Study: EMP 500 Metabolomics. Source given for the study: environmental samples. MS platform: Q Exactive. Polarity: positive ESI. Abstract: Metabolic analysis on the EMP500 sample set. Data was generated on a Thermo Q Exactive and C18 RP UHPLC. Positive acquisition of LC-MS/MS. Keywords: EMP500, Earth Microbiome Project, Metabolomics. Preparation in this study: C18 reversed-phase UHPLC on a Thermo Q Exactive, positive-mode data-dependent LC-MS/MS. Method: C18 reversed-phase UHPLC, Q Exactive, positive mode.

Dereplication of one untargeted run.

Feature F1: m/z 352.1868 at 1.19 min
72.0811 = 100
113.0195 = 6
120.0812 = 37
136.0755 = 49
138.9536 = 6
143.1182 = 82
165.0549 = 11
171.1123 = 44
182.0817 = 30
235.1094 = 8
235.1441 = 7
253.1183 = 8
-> C17H26N3O5+; most likely C17H25N3O5 as [M+H]+. No structure assigned. Likely class: Polypeptides. Estimated probability 0.97.
Possible structures for C17H25N3O5 [M+H]+ (probability): Ala-Val-Tyr, CC(N)C(=O)NC(C(=O)NC(Cc1ccc(O)cc1)C(=O)O)C(C)C: 0.51 | Val-Ala-Tyr, CC(NC(=O)C(N)C(C)C)C(=O)NC(Cc1ccc(O)cc1)C(=O)O: 0.10 | Gly-Leu-Tyr, CC(C)CC(NC(=O)CN)C(=O)NC(Cc1ccc(O)cc1)C(=O)O: 0.08 | none of these: 0.31
Peak formulas, by exact mass: m/z 253.1183 C12H17N2O4+ (C5H9NO lost) | m/z 235.1441 C13H19N2O2+ (C4H7NO3 lost) | m/z 182.0817 C9H12NO3+ (C8H14N2O2 lost) | m/z 171.1123 C8H15N2O2+ (C9H11NO3 lost) | m/z 165.0549 C9H9O3+ (C8H17N3O2 lost) | m/z 143.1182 C7H15N2O+ | m/z 136.0755 C8H10NO+ | m/z 120.0812 C8H10N+ | m/z 72.0811 C4H10N+

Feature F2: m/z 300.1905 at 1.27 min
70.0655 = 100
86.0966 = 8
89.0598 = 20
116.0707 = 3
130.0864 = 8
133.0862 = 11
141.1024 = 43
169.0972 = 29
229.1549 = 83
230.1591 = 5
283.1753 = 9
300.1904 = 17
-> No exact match. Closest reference: diprotin A, CCC(C)C(N)C(=O)N1CCCC1C(=O)NC(C(=O)O)C(C)CC ([M+H]+ 342.2387), shifted by -42.0470 (-C3H6). (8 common, 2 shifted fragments) That gives C14H25N3O4 ([M+H]+). The formula is firmer than the structure.
Peak formulas, by exact mass: m/z 300.1904 C14H26N3O4+ precursor | m/z 229.1549 C11H21N2O3+ (C3H5NO lost) | m/z 169.0972 C8H13N2O2+ (C6H13NO2 lost) | m/z 141.1024 C7H13N2O+ (C7H13NO3 lost) | m/z 116.0707 C5H10NO2+ (C9H16N2O2 lost) | m/z 86.0966 C5H12N+ | m/z 70.0655 C4H8N+

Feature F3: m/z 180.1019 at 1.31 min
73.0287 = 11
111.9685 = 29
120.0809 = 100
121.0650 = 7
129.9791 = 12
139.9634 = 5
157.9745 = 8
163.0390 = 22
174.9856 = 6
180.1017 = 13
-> [M+H]+ of C10H13NO2: Methyl l-phenylalaninate, COC(=O)C(N)Cc1ccccc1. Likely class: Carboxylic acids and derivatives. Estimated probability 0.95.
Possible structures for C10H13NO2 [M+H]+ (probability): Methyl l-phenylalaninate, COC(=O)C(N)Cc1ccccc1: 0.95 | none of these: 0.05
Peak formulas, by exact mass: m/z 180.1017 C10H14NO2+ precursor | m/z 121.0650 C8H9O+ (C2H5NO lost) | m/z 120.0809 C8H10N+ phenylalanine immonium | m/z 73.0287 C3H5O2+ (C7H9N lost)

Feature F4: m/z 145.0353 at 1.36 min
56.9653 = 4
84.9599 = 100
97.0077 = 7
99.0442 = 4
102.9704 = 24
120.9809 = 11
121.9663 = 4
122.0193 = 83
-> Unknown.

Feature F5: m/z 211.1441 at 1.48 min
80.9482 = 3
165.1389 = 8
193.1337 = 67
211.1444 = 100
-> C11H19N2O2+; most likely C11H18N2O2 as [M+H]+. No structure assigned. Estimated probability 0.93.
Possible structures for C11H18N2O2 [M+H]+ (probability): 8-(1H-imidazol-5-yl)octanoic acid, O=C(O)CCCCCCCc1cnc[nH]1: 0.49 | none of these: 0.51
Peak formulas, by exact mass: m/z 211.1444 C11H19N2O2+ precursor | m/z 193.1337 C11H17N2O+ (H2O lost) | m/z 165.1389 C10H17N2+ (CH2O2 lost)

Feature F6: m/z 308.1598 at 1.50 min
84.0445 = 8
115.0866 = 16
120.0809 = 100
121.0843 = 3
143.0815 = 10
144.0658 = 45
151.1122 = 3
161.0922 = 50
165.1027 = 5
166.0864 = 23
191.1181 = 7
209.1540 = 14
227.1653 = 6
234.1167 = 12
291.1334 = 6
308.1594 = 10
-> C15H22N3O4+; most likely C15H21N3O4 as [M+H]+. No structure assigned. Estimated probability 0.96.
Peak formulas, by exact mass: m/z 308.1594 C15H22N3O4+ precursor | m/z 291.1334 C15H19N2O4+ (NH3 lost) | m/z 209.1540 C13H21O2+ (C2HN3O2 lost) | m/z 191.1181 C11H15N2O+ (C4H7NO3 lost) | m/z 166.0864 C9H12NO2+ (C6H10N2O2 lost) | m/z 165.1027 C9H13N2O+ (C6H9NO3 lost) | m/z 161.0922 C6H13N2O3+ (C9H9NO lost) | m/z 144.0658 C6H10NO3+ (C9H12N2O lost) | m/z 143.0815 C6H11N2O2+ (C9H11NO2 lost) | m/z 120.0809 C8H10N+ (C7H12N2O4 lost) | m/z 115.0866 C5H11N2O+ (C10H11NO3 lost) | m/z 84.0445 C4H6NO+

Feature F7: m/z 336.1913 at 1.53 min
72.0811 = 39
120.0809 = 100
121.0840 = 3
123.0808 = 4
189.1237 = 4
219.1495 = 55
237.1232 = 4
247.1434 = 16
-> C17H26N3O4+; most likely C17H25N3O4 as [M+H]+. No structure assigned. Estimated probability 0.99.
Possible structures for C17H25N3O4 [M+H]+ (probability): Phe-Val-Ala, CC(NC(=O)C(NC(=O)C(N)Cc1ccccc1)C(C)C)C(=O)O: 0.45 | Phe-Ala-Val, CC(NC(=O)C(N)Cc1ccccc1)C(=O)NC(C(=O)O)C(C)C: 0.08 | none of these: 0.47
Peak formulas, by exact mass: m/z 247.1434 C14H19N2O2+ (C3H7NO2 lost) | m/z 237.1232 C12H17N2O3+ (C5H9NO lost) | m/z 219.1495 C13H19N2O+ (C4H7NO3 lost) | m/z 120.0809 C8H10N+ | m/z 72.0811 C4H10N+

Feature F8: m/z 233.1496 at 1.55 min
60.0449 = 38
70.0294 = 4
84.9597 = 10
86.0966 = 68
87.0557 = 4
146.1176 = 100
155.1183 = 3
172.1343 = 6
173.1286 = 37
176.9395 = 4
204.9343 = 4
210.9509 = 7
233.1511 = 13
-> Level 3: related to the [M+H]+ ion of Ser-Ile, CCC(C)C(NC(=O)C(N)CO)C(=O)O, with +CH2 (+14.0157 Da). (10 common, 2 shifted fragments) Ion C10H21N2O4+, neutral C10H20N2O4. Suggests one more CH2 (methylated form or homolog). The scaffold is a hypothesis.
Peak formulas, by exact mass: m/z 233.1511 C10H21N2O4+ precursor | m/z 173.1286 C8H17N2O2+ (C2H4O2 lost) | m/z 155.1183 C8H15N2O+ (C2H6O3 lost) | m/z 146.1176 C7H16NO2+ (C3H5NO2 lost) | m/z 87.0557 C3H7N2O+ (C7H14O3 lost) | m/z 86.0966 C5H12N+ (C5H9NO4 lost) | m/z 60.0449 C2H6NO+ (C8H15NO3 lost)

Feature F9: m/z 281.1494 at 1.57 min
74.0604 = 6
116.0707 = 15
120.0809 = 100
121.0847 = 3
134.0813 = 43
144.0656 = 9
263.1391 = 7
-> C14H21N2O4+; most likely C14H20N2O4 as [M+H]+. No structure assigned. Likely class: Carboxylic acids and derivatives. Estimated probability 1.00.
Possible structures for C14H20N2O4 [M+H]+ (probability): COC(=O)C(NC(=O)C(N)Cc1ccccc1)C(C)O (in silico): 0.21 | none of these: 0.79
Peak formulas, by exact mass: m/z 263.1391 C14H19N2O3+ (H2O lost) | m/z 144.0656 C6H10NO3+ (C8H11NO lost) | m/z 134.0813 C5H12NO3+ (C9H9NO lost) | m/z 120.0809 C8H10N+ (C6H11NO4 lost) | m/z 116.0707 C5H10NO2+ (C9H11NO2 lost) | m/z 74.0604 C3H8NO+

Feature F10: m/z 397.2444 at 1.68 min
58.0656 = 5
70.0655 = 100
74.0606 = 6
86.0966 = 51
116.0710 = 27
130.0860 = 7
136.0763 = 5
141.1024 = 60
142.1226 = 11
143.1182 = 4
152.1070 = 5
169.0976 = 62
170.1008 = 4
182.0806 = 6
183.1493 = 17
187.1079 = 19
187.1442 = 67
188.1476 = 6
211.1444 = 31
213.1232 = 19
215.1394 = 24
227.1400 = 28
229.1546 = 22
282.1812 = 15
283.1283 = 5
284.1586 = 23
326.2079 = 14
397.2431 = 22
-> C19H33N4O5+; most likely C19H32N4O5 as [M+H]+. No structure assigned. Likely class: Polypeptides. Estimated probability 0.97.
Possible structures for C19H32N4O5 [M+H]+ (probability): CC(C)CC(N)C(=O)N1CCCC1C(=O)NC(C)C(=O)N1CCCC1C(=O)O (in silico): 0.12 | CCC(C)C(N)C(=O)N1CCCC1C(=O)NC(C)C(=O)N1CCCC1C(=O)O (in silico): 0.04 | none of these: 0.84
Peak formulas, by exact mass: m/z 397.2431 C19H33N4O5+ precursor | m/z 326.2079 C16H28N3O4+ (C3H5NO lost) | m/z 283.1283 C13H19N2O5+ (C6H14N2 lost) | m/z 282.1812 C14H24N3O3+ (C5H9NO2 lost) | m/z 229.1546 C11H21N2O3+ (C8H12N2O2 lost) | m/z 227.1400 C11H19N2O3+ (C8H14N2O2 lost) | m/z 215.1394 C10H19N2O3+ (C9H14N2O2 lost) | m/z 213.1232 C10H17N2O3+ (C9H16N2O2 lost) | m/z 211.1444 C11H19N2O2+ (C8H14N2O3 lost) | m/z 187.1442 C9H19N2O2+ | m/z 187.1079 C8H15N2O3+ | m/z 183.1493 C10H19N2O+ | m/z 182.0806 C9H12NO3+ | m/z 169.0976 C8H13N2O2+ | m/z 152.1070 C9H14NO+ | m/z 143.1182 C7H15N2O+ | m/z 142.1226 C8H16NO+ | m/z 141.1024 C7H13N2O+ | m/z 136.0763 C8H10NO+ | m/z 130.0860 C6H12NO2+ | m/z 116.0710 C5H10NO2+ | m/z 86.0966 C5H12N+ | m/z 74.0606 C3H8NO+ | m/z 70.0655 C4H8N+ | m/z 58.0656 C3H8N+

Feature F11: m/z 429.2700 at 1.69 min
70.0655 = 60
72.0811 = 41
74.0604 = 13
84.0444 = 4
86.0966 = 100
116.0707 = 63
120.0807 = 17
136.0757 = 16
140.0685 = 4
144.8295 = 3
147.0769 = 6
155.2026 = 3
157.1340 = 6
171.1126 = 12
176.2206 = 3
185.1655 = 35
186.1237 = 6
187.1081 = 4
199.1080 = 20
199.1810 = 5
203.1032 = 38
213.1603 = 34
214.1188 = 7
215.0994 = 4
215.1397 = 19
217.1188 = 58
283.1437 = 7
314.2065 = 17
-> C20H37N4O6+; most likely C20H36N4O6 as [M+H]+. No structure assigned. Estimated probability 0.98.
Peak formulas, by exact mass: m/z 314.2065 C15H28N3O4+ (C5H9NO2 lost) | m/z 283.1437 C17H19N2O2+ (C3H18N2O4 lost) | m/z 217.1188 C9H17N2O4+ | m/z 215.1397 C10H19N2O3+ | m/z 214.1188 C9H16N3O3+ | m/z 213.1603 C11H21N2O2+ | m/z 203.1032 C8H15N2O4+ | m/z 199.1810 C11H23N2O+ | m/z 199.1080 C9H15N2O3+ | m/z 187.1081 C8H15N2O3+ | m/z 186.1237 C8H16N3O2+ | m/z 185.1655 C10H21N2O+ | m/z 171.1126 C8H15N2O2+ | m/z 157.1340 C8H17N2O+ | m/z 147.0769 C5H11N2O3+ | m/z 136.0757 C8H10NO+ | m/z 120.0807 C8H10N+ | m/z 116.0707 C5H10NO2+ | m/z 86.0966 C5H12N+ | m/z 74.0604 C3H8NO+ | m/z 72.0811 C4H10N+ | m/z 70.0655 C4H8N+

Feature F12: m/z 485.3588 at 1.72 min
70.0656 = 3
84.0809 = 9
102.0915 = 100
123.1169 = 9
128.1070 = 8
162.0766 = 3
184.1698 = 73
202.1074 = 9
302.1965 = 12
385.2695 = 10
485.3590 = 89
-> C26H49N2O6+; most likely C26H48N2O6 as [M+H]+. No structure assigned. Likely class: Piperidines. Estimated probability 0.98.
Possible structures for C26H48N2O6 [M+H]+ (probability): CC1(C)CC(OC(=O)CCC(=O)OC2CC(C)(C)N(CCO)C(C)(C)C2)CC(C)(C)N1CCO: 0.49 | CCON1C(C)(C)CC(OC(=O)CCC(=O)OC2CC(C)(C)N(OCC)C(C)(C)C2)CC1(C)C: 0.05 | none of these: 0.46
Peak formulas, by exact mass: m/z 485.3590 C26H49N2O6+ precursor | m/z 385.2695 C20H37N2O5+ (C6H12O lost) | m/z 302.1965 C15H28NO5+ (C11H21NO lost) | m/z 202.1074 C9H16NO4+ | m/z 184.1698 C11H22NO+ | m/z 128.1070 C7H14NO+ | m/z 123.1169 C9H15+ | m/z 102.0915 C5H12NO+ | m/z 84.0809 C5H10N+
